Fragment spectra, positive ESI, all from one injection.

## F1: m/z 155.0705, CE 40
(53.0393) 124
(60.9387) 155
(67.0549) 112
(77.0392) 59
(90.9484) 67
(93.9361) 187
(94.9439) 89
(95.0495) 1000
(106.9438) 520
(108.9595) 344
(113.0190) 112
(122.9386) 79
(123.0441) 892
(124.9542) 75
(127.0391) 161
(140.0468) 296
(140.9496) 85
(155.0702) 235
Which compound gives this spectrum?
C8H11O3+; most likely C8H10O3 as [M+H]+. No structure assigned. Estimated probability 0.99. RT 0.8 min.
Annotated peaks: 53.0393 C4H5+ (C4H6O3 lost); 67.0549 C5H7+ (C3H4O3 lost); 77.0392 C6H5+ (C2H6O3 lost); 95.0495 C6H7O+ (C2H4O2 lost); 123.0441 C7H7O2+ (CH4O lost); 127.0391 C6H7O3+ (C2H4 lost); 140.0468 C7H8O3+•; 155.0702 C8H11O3+ precursor

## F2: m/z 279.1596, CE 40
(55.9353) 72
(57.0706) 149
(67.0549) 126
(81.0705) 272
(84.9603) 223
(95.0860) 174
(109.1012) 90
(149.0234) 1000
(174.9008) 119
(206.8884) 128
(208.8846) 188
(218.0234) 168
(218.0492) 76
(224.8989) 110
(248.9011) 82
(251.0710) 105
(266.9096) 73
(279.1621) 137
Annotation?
Composition C16H23O4+; not identified further. Estimated probability 0.99. RT 1.0 min.
Candidates for C16H22O4 [M+H]+, with the chance of each: 0.07 Dibutyl phthalate, CCCCOC(=O)c1ccccc1C(=O)OCCCC; 0.04 Diisobutyl phthalate, CC(C)COC(=O)c1ccccc1C(=O)OCC(C)C; 0.89 not listed
Annotated peaks: 57.0706 C4H9+; 67.0549 C5H7+; 81.0705 C6H9+ (C10H14O4 lost); 95.0860 C7H11+ (C9H12O4 lost); 109.1012 C8H13+ (C8H10O4 lost); 149.0234 C8H5O3+ (C8H18O lost); 279.1621 C16H23O4+ precursor

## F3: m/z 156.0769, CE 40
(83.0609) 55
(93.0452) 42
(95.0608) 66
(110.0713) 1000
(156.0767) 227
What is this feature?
[M+H]+, C6H9N3O2, [nH]1cncc1CC(N)C(=O)O, histidine [level 2]. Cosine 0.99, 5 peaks. RT 1.2 min.
Annotated peaks: 83.0609 C4H7N2+ (*Cc1cnc[nH]1); 93.0452 C5H5N2+ (CH5NO2 lost); 95.0608 C5H7N2+ (CH3NO2 lost); 110.0713 C5H8N3+ histidine immonium; 156.0767 C6H10N3O2+ precursor

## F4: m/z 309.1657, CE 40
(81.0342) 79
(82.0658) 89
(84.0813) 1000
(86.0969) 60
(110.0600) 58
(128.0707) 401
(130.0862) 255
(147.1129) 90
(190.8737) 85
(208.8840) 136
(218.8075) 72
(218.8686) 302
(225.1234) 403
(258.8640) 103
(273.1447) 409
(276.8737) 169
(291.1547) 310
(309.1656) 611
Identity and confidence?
Formula C12H24N2O7, ion [M+H]+. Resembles fructosyl-lysine (NC(CCCCNCC(=O)C(O)C(O)C(O)CO)C(=O)O) but not peak for peak; possibly an isomer. RT 1.2 min.
Annotated peaks: 81.0342 C5H5O+; 82.0658 C5H8N+; 84.0813 C5H10N+; 86.0969 C5H12N+; 110.0600 C6H8NO+ (C6H17NO6 lost); 128.0707 C6H10NO2+ (C6H15NO5 lost); 130.0862 C6H12NO2+ (C6H13NO5 lost); 147.1129 C6H15N2O2+ (C6H10O5 lost); 225.1234 C11H17N2O3+ (CH8O4 lost); 273.1447 C12H21N2O5+ (2 H2O lost); 291.1547 C12H23N2O6+ (H2O lost); 309.1656 C12H25N2O7+ precursor

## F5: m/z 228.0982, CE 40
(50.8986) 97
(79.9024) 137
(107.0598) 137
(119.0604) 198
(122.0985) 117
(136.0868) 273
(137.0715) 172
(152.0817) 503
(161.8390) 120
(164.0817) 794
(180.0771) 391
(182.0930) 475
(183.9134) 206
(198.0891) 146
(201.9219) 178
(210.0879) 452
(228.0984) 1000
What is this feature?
Composition C9H14N3O4+; not identified further. Estimated probability 0.97. RT 1.2 min.
Annotated peaks: 107.0598 C6H7N2+ (C3H7NO4 lost); 119.0604 C7H7N2+ (C2H7NO4 lost); 136.0868 C7H10N3+ (C2H4O4 lost); 137.0715 C7H9N2O+ (C2H5NO3 lost); 152.0817 C7H10N3O+ (C2H4O3 lost); 164.0817 C8H10N3O+ (CH2O2 + H2O lost); 180.0771 C8H10N3O2+ (CH4O2 lost); 182.0930 C8H12N3O2+ (CH2O2 lost); 210.0879 C9H12N3O3+ (H2O lost); 228.0984 C9H14N3O4+ precursor

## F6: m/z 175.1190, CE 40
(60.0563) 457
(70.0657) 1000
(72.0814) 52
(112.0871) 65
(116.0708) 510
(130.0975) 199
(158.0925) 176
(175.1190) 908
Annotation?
C6H14N4O2, seen as [M+H]+. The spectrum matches Arginine, N=C(N)NCCCC(N)C(=O)O (MSI level 2). RT 1.2 min.
Annotated peaks: 70.0657 C4H8N+ (C2H7N3O2 lost); 72.0814 C4H10N+ (C2H5N3O2 lost); 112.0871 C5H10N3+ (CH5NO2 lost); 116.0708 C5H10NO2+ (*CCCC(N)C(=O)O); 130.0975 C5H12N3O+ (CH3NO lost); 158.0925 C6H12N3O2+ (NH3 lost); 175.1190 C6H15N4O2+ precursor

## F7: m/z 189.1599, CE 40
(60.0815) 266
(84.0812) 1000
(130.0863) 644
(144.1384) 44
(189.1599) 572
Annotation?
Composition C9H21N2O2+; not identified further. Estimated probability 1.00. RT 1.2 min.
Annotated peaks: 60.0815 C3H10N+ (C6H11NO2 lost); 84.0812 C5H10N+ (C4H11NO2 lost); 130.0863 C6H12NO2+ (C3H9N lost); 144.1384 C8H18NO+ (CH3NO lost); 189.1599 C9H21N2O2+ precursor

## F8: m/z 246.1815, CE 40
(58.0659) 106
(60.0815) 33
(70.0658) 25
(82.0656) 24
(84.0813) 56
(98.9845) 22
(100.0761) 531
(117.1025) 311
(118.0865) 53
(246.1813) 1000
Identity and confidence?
Composition C11H24N3O3+; not identified further. Estimated probability 1.00. RT 1.3 min.
Candidates for C11H24N3O3 [M]+, with the chance of each: 0.22 C[N+](C)(C)CC(=O)NCCCCC(N)C(=O)O; 0.12 C[N+](C)(C)CC(=O)NC(CCCCN)C(=O)O (in silico); 0.66 not listed
Annotated peaks: 58.0659 C3H8N+ (C8H16N2O3 lost); 60.0815 C3H10N+ (C8H14N2O3 lost); 70.0658 C4H8N+ (C7H16N2O3 lost); 82.0656 C5H8N+ (C6H16N2O3 lost); 84.0813 C5H10N+ (C6H14N2O3 lost); 100.0761 C5H10NO+ (C6H14N2O2 lost); 117.1025 C5H13N2O+ (C6H11NO2 lost); 118.0865 C5H12NO2+ (C6H12N2O lost); 246.1813 C11H24N3O3+ precursor

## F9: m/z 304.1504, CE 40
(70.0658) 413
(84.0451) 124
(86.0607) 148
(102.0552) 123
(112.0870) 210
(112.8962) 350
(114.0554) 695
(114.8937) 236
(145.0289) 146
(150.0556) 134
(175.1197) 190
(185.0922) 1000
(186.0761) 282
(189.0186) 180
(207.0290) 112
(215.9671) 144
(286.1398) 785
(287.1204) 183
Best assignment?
Not annotated. RT 1.3 min.

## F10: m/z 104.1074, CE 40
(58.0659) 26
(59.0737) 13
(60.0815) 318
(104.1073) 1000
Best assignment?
Composition C5H14NO+; not identified further. Possibly formed in the source. Estimated probability 1.00. RT 1.3 min.
Annotated peaks: 58.0659 C3H8N+ (C2H6O lost); 60.0815 C3H10N+ (C2H4O lost); 104.1073 C5H14NO+ precursor

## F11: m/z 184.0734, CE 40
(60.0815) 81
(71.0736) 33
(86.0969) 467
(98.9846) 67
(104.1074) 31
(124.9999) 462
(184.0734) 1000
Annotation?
C5H15NO4P, seen as [M]+. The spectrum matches Phosphocholine, C[N+](C)(C)CCOP(=O)(O)O (MSI level 2). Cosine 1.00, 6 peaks. RT 1.3 min.
Annotated peaks: 60.0815 C3H10N+ protonated trimethylamine; 86.0969 C5H12N+ (H3PO4 lost); 98.9846 H4O4P+ (C5H11N lost); 104.1074 C5H14NO+ choline; 124.9999 C2H6O4P+ (C3H9N lost); 184.0734 C5H15NO4P+ precursor

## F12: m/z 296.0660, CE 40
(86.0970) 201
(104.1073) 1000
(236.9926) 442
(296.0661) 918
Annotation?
[M+K]+ of C8H20NO6P: Glycero-3-phosphocholine, C[N+](C)(C)CCOP(=O)([O-])OCC(O)CO. Estimated probability 0.95. RT 1.3 min.
Candidates for C8H20NO6P [M+K]+, with the chance of each: 0.95 Glycero-3-phosphocholine, C[N+](C)(C)CCOP(=O)([O-])OCC(O)CO; 0.05 not listed
Annotated peaks: 86.0970 C5H12N+; 104.1073 C5H14NO+ choline; 236.9926 C5H11KO6P+ (*CCOP(=O)([O-])OCC(O)CO); 296.0661 C8H20KNO6P+ precursor

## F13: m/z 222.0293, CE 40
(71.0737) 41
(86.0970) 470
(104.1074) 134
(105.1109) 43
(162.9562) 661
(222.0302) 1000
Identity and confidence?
[M+K]+ of C5H14NO4P: Phosphocholine, C[N+](C)(C)CCOP(=O)([O-])O. Estimated probability 0.91. RT 1.3 min.
Candidates for C5H14NO4P [M+K]+, with the chance of each: 0.91 Phosphocholine, C[N+](C)(C)CCOP(=O)([O-])O; 0.09 not listed
Annotated peaks: 86.0970 C5H12N+ (H2KO4P lost); 104.1074 C5H14NO+ choline; 162.9562 C2H5KO4P+ (C3H9N lost); 222.0302 C5H14KNO4P+ precursor

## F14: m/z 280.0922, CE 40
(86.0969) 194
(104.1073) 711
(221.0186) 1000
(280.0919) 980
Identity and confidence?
Level 2: Glycero-3-phosphocholine | C8H20NO6P | [M+Na]+ | O=P([O-])(OCC[N+](C)(C)C)OCC(O)CO. RT 1.3 min.
Annotated peaks: 86.0969 C5H12N+ (C3H8NaO6P lost); 104.1073 C5H14NO+ choline; 221.0186 C5H11NaO6P+ (*CCOP(=O)([O-])OCC(O)CO); 280.0919 C8H20NNaO6P+ precursor

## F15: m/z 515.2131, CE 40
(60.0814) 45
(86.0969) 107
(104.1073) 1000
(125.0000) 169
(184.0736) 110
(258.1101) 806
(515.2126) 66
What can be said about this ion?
Composition C16H41N2O12P2+; not identified further. Estimated probability 0.96. RT 1.3 min.
Annotated peaks: 60.0814 C3H10N+; 86.0969 C5H12N+; 104.1073 C5H14NO+; 125.0000 C2H6O4P+; 184.0736 C5H15NO4P+; 258.1101 C8H21NO6P+; 515.2126 C16H41N2O12P2+ precursor

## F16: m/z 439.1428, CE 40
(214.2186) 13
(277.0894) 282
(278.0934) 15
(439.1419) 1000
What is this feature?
C15H28NaO13+; most likely C15H28O13 as [M+Na]+. No structure assigned. Estimated probability 0.96. RT 1.4 min.
Annotated peaks: 277.0894 C9H18NaO8+ (C6H10O5 lost); 439.1419 C15H28NaO13+ precursor

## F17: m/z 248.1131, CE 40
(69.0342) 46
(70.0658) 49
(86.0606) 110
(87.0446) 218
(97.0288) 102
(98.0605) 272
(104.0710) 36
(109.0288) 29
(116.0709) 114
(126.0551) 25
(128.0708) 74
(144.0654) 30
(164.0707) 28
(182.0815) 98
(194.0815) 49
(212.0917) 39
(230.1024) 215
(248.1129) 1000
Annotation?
Composition C10H18NO6+; not identified further. Likely class: Carboxylic acids and derivatives. Estimated probability 1.00. RT 1.4 min.
Annotated peaks: 69.0342 C4H5O+ (C6H13NO5 lost); 70.0658 C4H8N+ (C6H10O6 lost); 86.0606 C4H8NO+ (C6H10O5 lost); 87.0446 C4H7O2+ (C6H11NO4 lost); 97.0288 C5H5O2+ (C5H13NO4 lost); 98.0605 C5H8NO+ (C5H10O5 lost); 104.0710 C4H10NO2+ (C6H8O4 lost); 109.0288 C6H5O2+ (C4H13NO4 lost); 116.0709 C5H10NO2+ (C5H8O4 lost); 126.0551 C6H8NO2+ (C4H10O4 lost); 128.0708 C6H10NO2+ (C4H8O4 lost); 144.0654 C6H10NO3+ (C4H8O3 lost); 164.0707 C9H10NO2+ (CH8O4 lost); 182.0815 C9H12NO3+ (CH6O3 lost); 194.0815 C10H12NO3+ (3 H2O lost); 212.0917 C10H14NO4+ (2 H2O lost); 230.1024 C10H16NO5+ (H2O lost); 248.1129 C10H18NO6+ precursor

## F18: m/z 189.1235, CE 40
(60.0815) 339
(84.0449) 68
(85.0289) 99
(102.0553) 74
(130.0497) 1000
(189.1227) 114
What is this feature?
Composition C8H17N2O3+; not identified further. Estimated probability 1.00. RT 1.4 min.
Candidates, with the chance of each: 0.30 DIBOA tetrahexose, C[N+](C)(C)C(CCC(N)=O)C(=O)[O-] as [M]+; 0.04 C[N+](C)(C)CC(CC(N)=O)C(=O)O as [M]+ (in silico); 0.66 not listed
Annotated peaks: 60.0815 C3H10N+ (C5H7NO3 lost); 84.0449 C4H6NO+ (C4H11NO2 lost); 85.0289 C4H5O2+ (C4H12N2O lost); 102.0553 C4H8NO2+ (C4H9NO lost); 130.0497 C5H8NO3+ (C3H9N lost); 189.1227 C8H17N2O3+ precursor

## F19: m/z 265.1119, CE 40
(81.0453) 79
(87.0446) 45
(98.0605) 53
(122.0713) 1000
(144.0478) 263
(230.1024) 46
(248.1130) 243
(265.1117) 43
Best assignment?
Composition C12H17N4OS+; not identified further. Likely class: Diazines. Estimated probability 1.00. RT 1.4 min.
Annotated peaks: 81.0453 C4H5N2+ (C8H12N2OS lost); 98.0605 C5H8NO+ (C7H9N3S lost); 122.0713 C6H8N3+ (C6H9NOS lost); 144.0478 C6H10NOS+ (C6H7N3 lost); 265.1117 C12H17N4OS+ precursor

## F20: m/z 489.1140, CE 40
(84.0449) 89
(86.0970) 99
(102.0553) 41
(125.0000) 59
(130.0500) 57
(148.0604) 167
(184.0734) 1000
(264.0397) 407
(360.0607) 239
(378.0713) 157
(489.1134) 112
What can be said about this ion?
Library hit: Citicoline; C14H26N4O11P2; [M+H]+; C[N+](C)(C)CCOP(=O)(O)OP(=O)([O-])OCC1OC(n2ccc(=N)nc2O)C(O)C1O. RT 1.4 min.
Annotated peaks: 86.0970 C5H12N+; 125.0000 C2H6O4P+; 184.0734 C5H15NO4P+ phosphocholine head group; 489.1134 C14H27N4O11P2+ precursor

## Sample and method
Source: Triticum aestivum
Acquired on: Thermo Q Exactive HF-X Orbitrap
Extract: 80% methanol
Strain: Zhoumai 22
Material: grain
Method: positive polarity, C18
Run details: cultivar: ZM22; sample source: wheat grains
Data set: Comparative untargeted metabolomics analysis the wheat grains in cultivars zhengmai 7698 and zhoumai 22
